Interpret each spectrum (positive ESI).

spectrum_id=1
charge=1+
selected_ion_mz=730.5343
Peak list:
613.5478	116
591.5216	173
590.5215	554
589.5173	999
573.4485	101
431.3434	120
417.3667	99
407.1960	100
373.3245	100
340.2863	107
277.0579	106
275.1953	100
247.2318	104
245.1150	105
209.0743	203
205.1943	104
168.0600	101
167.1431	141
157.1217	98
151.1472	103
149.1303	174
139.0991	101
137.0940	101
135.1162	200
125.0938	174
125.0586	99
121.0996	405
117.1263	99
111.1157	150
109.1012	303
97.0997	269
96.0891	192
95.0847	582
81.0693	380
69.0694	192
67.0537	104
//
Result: Fragments are those of a phosphatidylethanolamine. Mass fits PE 35:2, C40H76NO8P, as [M+H]+. Retention time: 2191 s.
Peaks:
  m/z 590.5215 C34H73NO4P+
  m/z 589.5173 C38H69O4+
  m/z 417.3667 C28H49O2+
  m/z 245.1150 C15H17O3+
  m/z 205.1943 C15H25+
  m/z 157.1217 C9H17O2+
  m/z 151.1472 C11H19+
  m/z 149.1303 C11H17+
  m/z 137.0940 C9H13O+
  m/z 135.1162 C10H15+
  m/z 125.0586 C7H9O2+
  m/z 121.0996 C9H13+
  m/z 117.1263 C7H17O+
  m/z 111.1157 C8H15+
  m/z 109.1012 C8H13+
  m/z 97.0997 C7H13+
  m/z 95.0847 C7H11+
  m/z 81.0693 C6H9+
  m/z 69.0694 C5H9+
  m/z 67.0537 C5H7+

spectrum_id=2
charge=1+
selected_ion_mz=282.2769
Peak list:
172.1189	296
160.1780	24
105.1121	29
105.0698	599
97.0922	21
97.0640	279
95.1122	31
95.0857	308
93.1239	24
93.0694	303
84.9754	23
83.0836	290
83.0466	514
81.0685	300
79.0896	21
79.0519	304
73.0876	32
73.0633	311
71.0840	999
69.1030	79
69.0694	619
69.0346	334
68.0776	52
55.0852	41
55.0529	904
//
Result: Composition C18H36NO+; not identified further. Estimated probability 0.99. Retention time: 2198 s.
Peaks:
  m/z 105.0698 C8H9+
  m/z 97.0640 C6H9O+
  m/z 95.0857 C7H11+
  m/z 93.0694 C7H9+
  m/z 81.0685 C6H9+
  m/z 73.0633 C4H9O+
  m/z 71.0840 C5H11+
  m/z 69.0694 C5H9+
  m/z 55.0529 C4H7+

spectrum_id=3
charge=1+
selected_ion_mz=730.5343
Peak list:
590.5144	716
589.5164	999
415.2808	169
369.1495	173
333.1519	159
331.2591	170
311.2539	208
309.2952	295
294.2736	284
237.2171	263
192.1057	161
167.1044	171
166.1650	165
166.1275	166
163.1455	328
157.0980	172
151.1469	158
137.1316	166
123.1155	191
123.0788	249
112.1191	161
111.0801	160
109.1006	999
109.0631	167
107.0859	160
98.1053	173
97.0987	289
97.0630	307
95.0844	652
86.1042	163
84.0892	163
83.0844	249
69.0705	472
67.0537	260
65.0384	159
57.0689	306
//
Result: phosphatidylethanolamine; PE 35:2; C40H76NO8P; [M+H]+. Only the total of carbons and double bonds is known. Retention time: 2161 s.
Peaks:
  m/z 589.5164 C38H69O4+
  m/z 331.2591 C22H35O2+
  m/z 311.2539 C19H35O3+
  m/z 167.1044 C10H15O2+
  m/z 151.1469 C11H19+
  m/z 137.1316 C10H17+
  m/z 123.1155 C9H15+
  m/z 123.0788 C8H11O+
  m/z 111.0801 C7H11O+
  m/z 109.1006 C8H13+
  m/z 109.0631 C7H9O+
  m/z 97.0630 C6H9O+
  m/z 95.0844 C7H11+
  m/z 83.0844 C6H11+
  m/z 67.0537 C5H7+
  m/z 65.0384 C5H5+
  m/z 57.0689 C4H9+

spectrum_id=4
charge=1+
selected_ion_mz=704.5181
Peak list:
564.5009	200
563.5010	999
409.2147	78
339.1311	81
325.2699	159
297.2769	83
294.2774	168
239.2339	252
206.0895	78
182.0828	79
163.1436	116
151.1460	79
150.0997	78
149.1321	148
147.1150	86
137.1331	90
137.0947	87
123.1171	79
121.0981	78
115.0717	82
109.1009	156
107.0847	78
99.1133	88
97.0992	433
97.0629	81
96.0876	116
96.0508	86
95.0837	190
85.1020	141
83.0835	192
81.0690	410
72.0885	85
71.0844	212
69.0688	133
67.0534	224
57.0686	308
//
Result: [M+H]+ of PE 33:1, C38H74NO8P (rule-based lipid annotation). Retention time: 2153 s.
Peaks:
  m/z 563.5010 C36H67O4+
  m/z 339.1311 C17H24O5P+
  m/z 325.2699 C20H37O3+
  m/z 297.2769 C19H37O2+
  m/z 294.2774 C19H36NO+
  m/z 239.2339 C16H31O+
  m/z 151.1460 C11H19+
  m/z 149.1321 C11H17+
  m/z 147.1150 C11H15+
  m/z 137.0947 C9H13O+
  m/z 109.1009 C8H13+
  m/z 107.0847 C8H11+
  m/z 97.0629 C6H9O+
  m/z 95.0837 C7H11+
  m/z 81.0690 C6H9+
  m/z 71.0844 C5H11+
  m/z 69.0688 C5H9+
  m/z 67.0534 C5H7+
  m/z 57.0686 C4H9+

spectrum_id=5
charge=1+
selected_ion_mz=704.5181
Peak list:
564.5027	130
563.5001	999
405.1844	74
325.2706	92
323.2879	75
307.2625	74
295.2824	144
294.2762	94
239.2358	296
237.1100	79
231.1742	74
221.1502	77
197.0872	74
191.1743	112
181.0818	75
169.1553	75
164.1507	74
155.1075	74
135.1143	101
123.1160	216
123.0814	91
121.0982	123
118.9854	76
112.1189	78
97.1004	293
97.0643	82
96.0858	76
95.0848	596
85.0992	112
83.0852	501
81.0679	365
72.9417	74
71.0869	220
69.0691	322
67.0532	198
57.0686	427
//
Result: [M+H]+ of PE 33:1, C38H74NO8P (rule-based lipid annotation). Retention time: 2148 s.
Peaks:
  m/z 563.5001 C36H67O4+
  m/z 325.2706 C20H37O3+
  m/z 307.2625 C20H35O2+
  m/z 294.2762 C19H36NO+
  m/z 239.2358 C16H31O+
  m/z 237.1100 C13H17O4+
  m/z 123.1160 C9H15+
  m/z 97.1004 C7H13+
  m/z 97.0643 C6H9O+
  m/z 95.0848 C7H11+
  m/z 83.0852 C6H11+
  m/z 69.0691 C5H9+
  m/z 67.0532 C5H7+
  m/z 57.0686 C4H9+

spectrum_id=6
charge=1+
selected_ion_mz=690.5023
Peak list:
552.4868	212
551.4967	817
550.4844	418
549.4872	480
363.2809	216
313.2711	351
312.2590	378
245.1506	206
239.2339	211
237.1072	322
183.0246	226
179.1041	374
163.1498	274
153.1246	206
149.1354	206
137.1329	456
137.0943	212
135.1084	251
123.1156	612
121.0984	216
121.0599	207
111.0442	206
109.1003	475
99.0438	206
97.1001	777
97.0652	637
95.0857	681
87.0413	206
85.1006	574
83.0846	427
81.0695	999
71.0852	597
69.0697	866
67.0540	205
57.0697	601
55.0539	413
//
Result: Level 3: PE 32:1 | C37H72NO8P | [M+H]+. Sum composition; the individual chains are not resolved. Retention time: 2166 s.
Peaks:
  m/z 551.4967 C35H67O4+
  m/z 313.2711 C19H37O3+
  m/z 245.1506 C16H21O2+
  m/z 239.2339 C16H31O+
  m/z 179.1041 C11H15O2+
  m/z 137.0943 C9H13O+
  m/z 123.1156 C9H15+
  m/z 109.1003 C8H13+
  m/z 99.0438 C5H7O2+
  m/z 97.1001 C7H13+
  m/z 95.0857 C7H11+
  m/z 85.1006 C6H13+
  m/z 83.0846 C6H11+
  m/z 81.0695 C6H9+
  m/z 71.0852 C5H11+
  m/z 69.0697 C5H9+
  m/z 67.0540 C5H7+
  m/z 57.0697 C4H9+
  m/z 55.0539 C4H7+

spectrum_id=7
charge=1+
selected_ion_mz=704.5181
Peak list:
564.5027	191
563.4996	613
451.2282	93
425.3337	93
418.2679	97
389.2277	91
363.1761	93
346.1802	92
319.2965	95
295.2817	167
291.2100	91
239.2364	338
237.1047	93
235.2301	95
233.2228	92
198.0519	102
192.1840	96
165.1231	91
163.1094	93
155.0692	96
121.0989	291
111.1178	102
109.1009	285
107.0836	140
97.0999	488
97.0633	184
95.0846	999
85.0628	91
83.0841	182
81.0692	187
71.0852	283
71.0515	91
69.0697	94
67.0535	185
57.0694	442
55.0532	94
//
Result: PE 33:1, C38H74NO8P, [M+H]+; phosphatidylethanolamine by its class-specific fragments. Sum composition; the individual chains are not resolved. Retention time: 2194 s.
Peaks:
  m/z 563.4996 C36H67O4+
  m/z 425.3337 C22H50O5P+
  m/z 418.2679 C21H41NO5P+
  m/z 389.2277 C16H38O8P+
  m/z 319.2965 C22H39O+
  m/z 291.2100 C22H27+
  m/z 239.2364 C16H31O+
  m/z 198.0519 C5H13NO5P+
  m/z 163.1094 C11H15O+
  m/z 155.0692 C8H11O3+
  m/z 109.1009 C8H13+
  m/z 107.0836 C8H11+
  m/z 97.0999 C7H13+
  m/z 97.0633 C6H9O+
  m/z 95.0846 C7H11+
  m/z 83.0841 C6H11+
  m/z 81.0692 C6H9+
  m/z 71.0852 C5H11+
  m/z 69.0697 C5H9+
  m/z 67.0535 C5H7+
  m/z 57.0694 C4H9+
  m/z 55.0532 C4H7+

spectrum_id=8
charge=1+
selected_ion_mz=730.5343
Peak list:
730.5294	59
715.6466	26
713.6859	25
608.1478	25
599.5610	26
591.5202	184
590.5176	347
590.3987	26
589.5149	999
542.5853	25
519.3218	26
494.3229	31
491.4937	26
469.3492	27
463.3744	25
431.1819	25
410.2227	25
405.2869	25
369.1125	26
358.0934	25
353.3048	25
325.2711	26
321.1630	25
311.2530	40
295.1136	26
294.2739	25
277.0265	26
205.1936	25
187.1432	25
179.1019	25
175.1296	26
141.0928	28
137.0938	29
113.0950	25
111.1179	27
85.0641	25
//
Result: Level 3: PE 35:2 | C40H76NO8P | [M+H]+. Retention time: 2160 s.
Peaks:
  m/z 730.5294 C40H77NO8P+ (precursor)
  m/z 589.5149 C38H69O4+

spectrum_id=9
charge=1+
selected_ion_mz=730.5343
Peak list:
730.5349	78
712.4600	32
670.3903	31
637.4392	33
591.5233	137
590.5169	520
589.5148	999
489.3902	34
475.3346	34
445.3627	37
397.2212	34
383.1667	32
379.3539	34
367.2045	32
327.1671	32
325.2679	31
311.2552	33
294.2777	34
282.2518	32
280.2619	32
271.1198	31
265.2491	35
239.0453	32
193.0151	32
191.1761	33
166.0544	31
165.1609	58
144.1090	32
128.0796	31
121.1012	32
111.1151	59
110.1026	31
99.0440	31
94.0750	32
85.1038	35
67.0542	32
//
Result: [M+H]+ of PE 35:2, C40H76NO8P (rule-based lipid annotation). Retention time: 2190 s.
Peaks:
  m/z 730.5349 C40H77NO8P+ (precursor)
  m/z 589.5148 C38H69O4+
  m/z 111.1151 C8H15+

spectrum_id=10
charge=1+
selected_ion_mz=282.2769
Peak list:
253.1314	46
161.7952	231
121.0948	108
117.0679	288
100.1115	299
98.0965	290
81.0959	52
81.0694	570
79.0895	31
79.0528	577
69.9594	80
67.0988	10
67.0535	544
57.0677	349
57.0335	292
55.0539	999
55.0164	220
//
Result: Likely formula C18H35NO ([M+H]+, ion C18H36NO+). Estimated probability 0.92. Retention time: 2193 s.
Candidates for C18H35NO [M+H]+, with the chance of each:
  C=CCCCCCCCCC(=O)NCCCCCCC (in silico), p=0.07
  18-aminooctadec-9-enal, NCCCCCCCCC=CCCCCCCCC=O, p=0.05
  other, p=0.88
Peaks:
  m/z 100.1115 C6H14N+
  m/z 98.0965 C6H12N+
  m/z 81.0694 C6H9+
  m/z 79.0528 C6H7+
  m/z 67.0535 C5H7+
  m/z 57.0335 C3H5O+
  m/z 55.0539 C4H7+
  m/z 55.0164 C3H3O+

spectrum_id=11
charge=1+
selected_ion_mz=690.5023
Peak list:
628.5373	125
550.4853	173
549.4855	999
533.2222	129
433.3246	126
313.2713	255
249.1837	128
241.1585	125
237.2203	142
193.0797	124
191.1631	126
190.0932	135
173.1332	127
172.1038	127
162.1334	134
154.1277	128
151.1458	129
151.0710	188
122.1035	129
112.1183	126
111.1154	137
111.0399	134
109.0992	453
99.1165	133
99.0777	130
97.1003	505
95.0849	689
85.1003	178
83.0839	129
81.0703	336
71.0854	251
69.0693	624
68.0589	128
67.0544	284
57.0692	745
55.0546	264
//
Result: Level 3: PE 32:1 | C37H72NO8P | [M+H]+. Retention time: 2154 s.
Peaks:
  m/z 549.4855 C35H65O4+
  m/z 313.2713 C19H37O3+
  m/z 249.1837 C16H25O2+
  m/z 237.2203 C16H29O+
  m/z 191.1631 C10H23O3+
  m/z 151.1458 C11H19+
  m/z 111.1154 C8H15+
  m/z 109.0992 C8H13+
  m/z 99.1165 C7H15+
  m/z 97.1003 C7H13+
  m/z 95.0849 C7H11+
  m/z 85.1003 C6H13+
  m/z 83.0839 C6H11+
  m/z 71.0854 C5H11+
  m/z 69.0693 C5H9+
  m/z 67.0544 C5H7+
  m/z 57.0692 C4H9+
  m/z 55.0546 C4H7+

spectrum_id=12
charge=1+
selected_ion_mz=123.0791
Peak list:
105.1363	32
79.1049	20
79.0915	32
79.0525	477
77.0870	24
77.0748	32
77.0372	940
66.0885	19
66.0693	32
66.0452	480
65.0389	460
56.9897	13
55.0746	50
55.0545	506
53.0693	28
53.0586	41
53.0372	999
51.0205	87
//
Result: Composition C8H11O+; not identified further. Estimated probability 0.99. Retention time: 2184 s.
Peaks:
  m/z 79.0525 C6H7+
  m/z 77.0372 C6H5+
  m/z 65.0389 C5H5+
  m/z 55.0545 C4H7+
  m/z 53.0372 C4H5+

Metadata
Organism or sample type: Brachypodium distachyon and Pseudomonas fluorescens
MS platform: 6520 Quadrupole Time-of-Flight LC/MS
Study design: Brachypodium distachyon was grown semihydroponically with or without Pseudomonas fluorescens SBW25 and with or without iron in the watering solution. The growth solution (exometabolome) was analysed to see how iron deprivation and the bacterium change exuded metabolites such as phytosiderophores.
Run details: strain: Bd21 and SBW25; material: plant growth solution
Data set: Exometabolome of Brachypodium and rhizosphere Pseudomonas fluorescens with and without Fe
Repository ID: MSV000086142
